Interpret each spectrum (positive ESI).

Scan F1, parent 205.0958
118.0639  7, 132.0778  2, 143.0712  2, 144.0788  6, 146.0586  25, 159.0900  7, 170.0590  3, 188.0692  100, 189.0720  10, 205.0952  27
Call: Putatively Tryptophan (C11H12N2O2, [M+H]+): NC(Cc1c[nH]c2ccccc12)C(=O)O Ambiguous: O=C(O)CNCc1c[nH]c2ccccc12 fits too. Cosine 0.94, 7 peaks. Elutes at 1.3 min.
Peaks:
  205.0952 precursor
  188.0692 C11H10NO2+ (loss of NH3)
  170.0590 C11H8NO+ (loss of H2O + NH3)
  159.0900 C10H11N2+ (loss of CH2O2)
  146.0586 C9H8NO+ (loss of C2H5NO)
  144.0788 C10H10N+ (loss of CH3NO2)
  118.0639 C8H8N+ (loss of C3H5NO2)

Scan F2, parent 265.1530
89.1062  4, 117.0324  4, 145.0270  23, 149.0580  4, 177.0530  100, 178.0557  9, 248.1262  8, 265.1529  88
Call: Neutral formula C14H20N2O3 ([M+H]+); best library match Feruloylputrescine, SMILES COc1cc(C=CC(=O)NCCCCN)ccc1O. Elutes at 1.5 min.
Peaks:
  265.1529 precursor
  248.1262 C14H18NO3+ (loss of NH3)
  177.0530 C10H9O3+ feruloyl acylium
  149.0580 C9H9O2+ (piece *C=Cc1ccc(O)c(OC)c1)
  145.0270 C9H5O2+ (loss of C5H16N2O)
  117.0324 C8H5O+ (loss of C6H16N2O2)
  89.1062 C4H13N2+ (piece *NCCCCN)

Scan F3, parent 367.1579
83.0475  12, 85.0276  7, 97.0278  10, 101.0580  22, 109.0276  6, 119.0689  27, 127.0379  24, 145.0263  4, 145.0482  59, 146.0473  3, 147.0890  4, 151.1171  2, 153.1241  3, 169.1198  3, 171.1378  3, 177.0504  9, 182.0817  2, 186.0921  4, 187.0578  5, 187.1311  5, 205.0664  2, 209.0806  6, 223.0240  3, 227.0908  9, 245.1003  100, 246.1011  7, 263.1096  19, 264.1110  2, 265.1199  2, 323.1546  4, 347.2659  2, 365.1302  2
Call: Ion C15H27O10+, likely [M+H]+ of C15H26O10; structure open. Likely class: Saccharolipids. Estimated probability 0.96. Elutes at 1.7 min.
Peaks:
  263.1096 C11H19O7+ (loss of C4H8O3)
  245.1003 C11H17O6+ (loss of C4H10O4)
  187.1311 C10H19O3+ (loss of C5H8O7)
  187.0578 C8H11O5+ (loss of C7H16O5)
  145.0482 C6H9O4+
  127.0379 C6H7O3+
  119.0689 C5H11O3+
  109.0276 C6H5O2+
  101.0580 C5H9O2+
  97.0278 C5H5O2+
  85.0276 C4H5O2+
  83.0475 C5H7O+

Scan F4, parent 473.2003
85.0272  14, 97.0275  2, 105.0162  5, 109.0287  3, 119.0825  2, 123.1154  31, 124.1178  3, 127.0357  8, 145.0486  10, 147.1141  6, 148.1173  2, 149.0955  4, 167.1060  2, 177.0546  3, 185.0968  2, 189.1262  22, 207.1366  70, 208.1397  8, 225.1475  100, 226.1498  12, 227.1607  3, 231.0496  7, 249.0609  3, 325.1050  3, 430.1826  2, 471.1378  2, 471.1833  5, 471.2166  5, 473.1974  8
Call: Ion C22H33O11+, likely [M+H]+ of C22H32O11; structure open. Estimated probability 0.95. Elutes at 2.2 min.
Peaks:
  473.1974 precursor
  225.1475 C13H21O3+
  207.1366 C13H19O2+
  189.1262 C13H17O+
  149.0955 C10H13O+
  145.0486 C6H9O4+
  123.1154 C9H15+
  85.0272 C4H5O2+

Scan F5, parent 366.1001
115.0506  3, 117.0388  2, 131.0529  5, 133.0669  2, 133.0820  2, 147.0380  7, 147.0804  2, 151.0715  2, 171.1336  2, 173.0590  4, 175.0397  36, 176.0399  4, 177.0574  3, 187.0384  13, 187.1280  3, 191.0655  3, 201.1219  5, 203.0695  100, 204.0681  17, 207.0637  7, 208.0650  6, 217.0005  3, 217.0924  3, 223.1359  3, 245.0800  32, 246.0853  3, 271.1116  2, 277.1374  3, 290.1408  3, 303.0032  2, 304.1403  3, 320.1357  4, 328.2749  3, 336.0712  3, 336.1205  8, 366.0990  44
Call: Ion C17H20NO6S+, likely [M+H]+ of C17H19NO6S; structure open. Likely class: Coumarins and derivatives. Estimated probability 0.93. Elutes at 2.4 min.
Structure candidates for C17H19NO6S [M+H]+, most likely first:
  CC1(C)Oc2ccc3ccc(=O)oc3c2C(SCC(N)C(=O)O)C1O (in silico) 0.17
  not listed 0.83
Peaks:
  366.0990 precursor
  245.0800 C14H13O4+ (loss of C3H7NO2S)
  207.0637 C11H11O4+ (loss of C6H9NO2S)
  204.0681 C8H14NO3S+ (loss of C9H6O3)
  203.0695 C12H11O3+ (loss of C5H9NO3S)
  187.0384 C11H7O3+ (loss of C6H13NO3S)

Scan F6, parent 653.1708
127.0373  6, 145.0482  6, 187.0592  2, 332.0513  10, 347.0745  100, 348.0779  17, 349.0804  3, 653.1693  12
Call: Composition C29H33O17+; not identified further. Estimated probability 1.00. Elutes at 3.0 min.
Peaks:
  653.1693 precursor
  347.0745 C17H15O8+
  332.0513 C16H12O8+•
  145.0482 C6H9O4+
  127.0373 C6H7O3+

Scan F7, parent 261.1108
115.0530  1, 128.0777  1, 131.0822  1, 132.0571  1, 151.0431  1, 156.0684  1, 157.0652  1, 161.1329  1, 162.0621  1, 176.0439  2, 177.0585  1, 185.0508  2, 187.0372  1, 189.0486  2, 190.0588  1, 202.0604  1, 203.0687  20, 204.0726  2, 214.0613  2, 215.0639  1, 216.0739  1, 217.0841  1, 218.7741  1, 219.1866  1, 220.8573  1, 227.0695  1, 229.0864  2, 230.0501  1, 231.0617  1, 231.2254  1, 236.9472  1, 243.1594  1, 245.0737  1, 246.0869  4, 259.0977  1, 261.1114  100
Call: Composition C15H17O4+; not identified further. Estimated probability 0.96. Elutes at 4.0 min.
Peaks:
  261.1114 precursor
  246.0869 C14H14O4+•
  217.0841 C13H13O3+ (loss of C2H4O)
  203.0687 C12H11O3+ (loss of C3H6O)
  187.0372 C11H7O3+ (loss of C4H10O)
  115.0530 C9H7+ (loss of C6H10O4)

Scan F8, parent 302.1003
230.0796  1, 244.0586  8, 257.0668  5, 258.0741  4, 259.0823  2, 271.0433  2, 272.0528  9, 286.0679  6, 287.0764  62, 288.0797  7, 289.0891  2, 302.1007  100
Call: Ion C16H16NO5+, likely [M+H]+ of C16H15NO5; structure open. Estimated probability 0.99. Elutes at 4.9 min.
Structure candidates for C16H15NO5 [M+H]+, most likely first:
  Citpressine I, COc1cc(O)c2c(=O)c3ccc(O)c(OC)c3n(C)c2c1 0.32
  grandisine I, COc1cc(O)c2c(=O)c3ccc(OC)c(O)c3n(C)c2c1 0.09
  not listed 0.59
Peaks:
  302.1007 precursor
  287.0764 C15H13NO5+•
  286.0679 C15H12NO5+ (loss of CH4)
  272.0528 C14H10NO5+ (loss of C2H6)
  258.0741 C14H12NO4+ (loss of C2H4O)
  244.0586 C13H10NO4+ (loss of C3H6O)

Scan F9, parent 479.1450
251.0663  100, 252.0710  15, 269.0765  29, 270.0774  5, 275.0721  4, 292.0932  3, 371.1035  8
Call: Composition C28H24NaO6+; not identified further. Likely class: Coumarins and derivatives. Estimated probability 0.99. Elutes at 5.4 min.
Peaks:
  371.1035 C27H15O2+ (loss of CH9NaO4)
  269.0765 C14H14NaO4+
  251.0663 C14H12NaO3+

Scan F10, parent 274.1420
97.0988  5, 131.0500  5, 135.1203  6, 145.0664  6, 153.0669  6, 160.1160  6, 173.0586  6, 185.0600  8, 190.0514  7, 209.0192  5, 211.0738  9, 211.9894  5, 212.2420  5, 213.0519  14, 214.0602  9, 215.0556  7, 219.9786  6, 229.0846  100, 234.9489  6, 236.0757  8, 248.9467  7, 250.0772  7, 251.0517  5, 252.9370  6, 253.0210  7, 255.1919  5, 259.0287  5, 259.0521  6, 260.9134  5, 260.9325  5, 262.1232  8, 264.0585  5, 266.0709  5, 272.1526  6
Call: Composition C16H20NO3+; not identified further. Estimated probability 0.92. Elutes at 5.4 min.
Peaks:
  229.0846 C14H13O3+ (loss of C2H7N)
  211.0738 C14H11O2+ (loss of C2H9NO)
  173.0586 C11H9O2+ (loss of C5H11NO)

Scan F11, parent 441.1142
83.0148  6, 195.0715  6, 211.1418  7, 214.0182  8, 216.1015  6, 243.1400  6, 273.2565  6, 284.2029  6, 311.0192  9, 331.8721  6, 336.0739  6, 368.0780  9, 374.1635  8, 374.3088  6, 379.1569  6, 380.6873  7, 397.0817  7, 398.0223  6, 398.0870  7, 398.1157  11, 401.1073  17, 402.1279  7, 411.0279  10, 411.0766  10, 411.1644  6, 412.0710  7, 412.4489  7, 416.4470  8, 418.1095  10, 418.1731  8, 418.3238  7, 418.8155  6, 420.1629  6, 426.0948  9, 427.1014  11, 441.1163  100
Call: Unassigned. Elutes at 5.7 min.

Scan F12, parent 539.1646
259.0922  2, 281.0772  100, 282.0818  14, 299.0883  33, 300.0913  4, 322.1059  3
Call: Composition C30H28NaO8+; not identified further. Estimated probability 0.99. Elutes at 5.8 min.
Peaks:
  299.0883 C17H15O5+
  281.0772 C15H14NaO4+

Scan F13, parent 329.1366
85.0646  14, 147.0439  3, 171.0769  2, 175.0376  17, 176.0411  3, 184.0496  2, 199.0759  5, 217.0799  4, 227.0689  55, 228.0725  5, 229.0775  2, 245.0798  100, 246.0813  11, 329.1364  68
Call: Composition C19H21O5+; not identified further. Likely class: Coumarins and derivatives. Estimated probability 1.00. Elutes at 5.9 min.
Structure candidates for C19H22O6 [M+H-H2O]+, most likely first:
  CC(C)CC(=O)OC1C(O)c2c(ccc3ccc(=O)oc23)OC1(C)C 0.13
  not listed 0.87
Peaks:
  329.1364 precursor
  245.0798 C14H13O4+ (loss of C5H8O)
  227.0689 C14H11O3+ (loss of C5H10O2)
  175.0376 C10H7O3+ (loss of C9H14O2)
  85.0646 C5H9O+

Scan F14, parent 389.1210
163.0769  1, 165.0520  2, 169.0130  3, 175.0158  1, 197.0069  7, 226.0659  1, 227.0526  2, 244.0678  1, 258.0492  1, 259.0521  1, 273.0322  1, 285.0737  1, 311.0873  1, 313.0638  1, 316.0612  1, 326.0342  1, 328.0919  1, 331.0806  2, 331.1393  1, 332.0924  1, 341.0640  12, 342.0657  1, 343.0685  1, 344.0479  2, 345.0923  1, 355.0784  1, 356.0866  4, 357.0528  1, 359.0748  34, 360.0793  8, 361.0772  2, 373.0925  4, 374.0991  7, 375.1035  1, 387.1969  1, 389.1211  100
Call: 5-Demethylnobiletin, COc1ccc(-c2cc(=O)c3c(O)c(OC)c(OC)c(OC)c3o2)cc1OC or a close isomer (C20H20O8, [M+H]+). Estimated probability 0.98. Elutes at 6.0 min.
Structure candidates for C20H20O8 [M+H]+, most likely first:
  5-Demethylnobiletin, COc1ccc(-c2cc(=O)c3c(O)c(OC)c(OC)c(OC)c3o2)cc1OC 0.42
  UNII-8YB4C23QVN, COc1ccc(-c2cc(=O)c3c(OC)c(OC)c(O)c(OC)c3o2)cc1OC 0.07
  not listed 0.51
Peaks:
  389.1211 precursor
  359.0748 C18H15O8+ (loss of C2H6)
  356.0866 C19H16O7+•
  341.0640 C18H13O7+ (loss of C2H8O)
  227.0526 C10H11O6+ (loss of C10H10O2)
  197.0069 C8H5O6+ (loss of C12H16O2)

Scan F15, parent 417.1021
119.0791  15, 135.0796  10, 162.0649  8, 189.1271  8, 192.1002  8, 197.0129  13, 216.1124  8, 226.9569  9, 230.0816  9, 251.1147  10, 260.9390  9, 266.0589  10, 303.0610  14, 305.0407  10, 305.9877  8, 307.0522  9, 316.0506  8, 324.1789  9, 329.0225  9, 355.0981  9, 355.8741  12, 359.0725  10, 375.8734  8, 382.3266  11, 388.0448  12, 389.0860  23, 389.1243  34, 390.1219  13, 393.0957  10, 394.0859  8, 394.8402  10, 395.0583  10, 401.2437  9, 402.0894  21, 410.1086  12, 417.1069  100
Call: No annotation. Elutes at 6.0 min.

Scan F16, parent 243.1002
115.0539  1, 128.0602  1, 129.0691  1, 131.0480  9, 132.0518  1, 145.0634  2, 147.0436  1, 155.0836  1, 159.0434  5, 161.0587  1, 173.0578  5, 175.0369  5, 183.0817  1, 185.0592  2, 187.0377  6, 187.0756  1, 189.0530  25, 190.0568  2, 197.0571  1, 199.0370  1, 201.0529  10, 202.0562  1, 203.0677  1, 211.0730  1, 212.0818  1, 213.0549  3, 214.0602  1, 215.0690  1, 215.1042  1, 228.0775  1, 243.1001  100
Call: Composition C15H15O3+; not identified further. Likely class: Coumarins and derivatives. Estimated probability 1.00. Elutes at 6.1 min.
Peaks:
  243.1001 precursor
  215.0690 C13H11O3+ (loss of C2H4)
  203.0677 C12H11O3+ (loss of C3H4)
  201.0529 C12H9O3+ (loss of C3H6)
  189.0530 C11H9O3+ (loss of C4H6)
  187.0377 C11H7O3+ (loss of C4H8)
  175.0369 C10H7O3+ (loss of C5H8)
  173.0578 C11H9O2+ (loss of C4H6O)
  159.0434 C10H7O2+ (loss of C5H8O)
  145.0634 C10H9O+ (loss of C5H6O2)
  131.0480 C9H7O+ (loss of C6H8O2)

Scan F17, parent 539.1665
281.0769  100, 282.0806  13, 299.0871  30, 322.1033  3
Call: Composition C30H28NaO8+; not identified further. Estimated probability 0.99. Elutes at 6.1 min.
Peaks:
  299.0871 C15H16NaO5+
  281.0769 C15H14NaO4+

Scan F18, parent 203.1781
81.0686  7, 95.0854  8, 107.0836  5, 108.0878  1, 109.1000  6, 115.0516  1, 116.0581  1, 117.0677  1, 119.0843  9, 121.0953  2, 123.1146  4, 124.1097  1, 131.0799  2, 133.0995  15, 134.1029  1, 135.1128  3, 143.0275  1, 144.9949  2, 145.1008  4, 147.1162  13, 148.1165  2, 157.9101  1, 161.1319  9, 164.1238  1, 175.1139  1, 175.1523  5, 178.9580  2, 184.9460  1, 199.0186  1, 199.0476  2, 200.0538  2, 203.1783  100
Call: Composition C15H23+; not identified further. Estimated probability 1.00. Elutes at 8.0 min.
Peaks:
  203.1783 precursor
  161.1319 C12H17+ (loss of C3H6)
  147.1162 C11H15+ (loss of C4H8)
  145.1008 C11H13+ (loss of C4H10)
  133.0995 C10H13+ (loss of C5H10)
  119.0843 C9H11+ (loss of C6H12)
  109.1000 C8H13+ (loss of C7H10)
  95.0854 C7H11+ (loss of C8H12)
  81.0686 C6H9+ (loss of C9H14)

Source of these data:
Sample origin: Citrus sinensis
Acquired on: maXis 4G
Preparation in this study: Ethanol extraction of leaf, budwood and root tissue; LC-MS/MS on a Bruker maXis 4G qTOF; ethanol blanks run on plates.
This injection: strain: Parson Brown scion; material: Roots; disease rating: 2; genotype: rootstock Sour Orange; health: Survivor; extract: ethanol; setting: orchard grove
Title: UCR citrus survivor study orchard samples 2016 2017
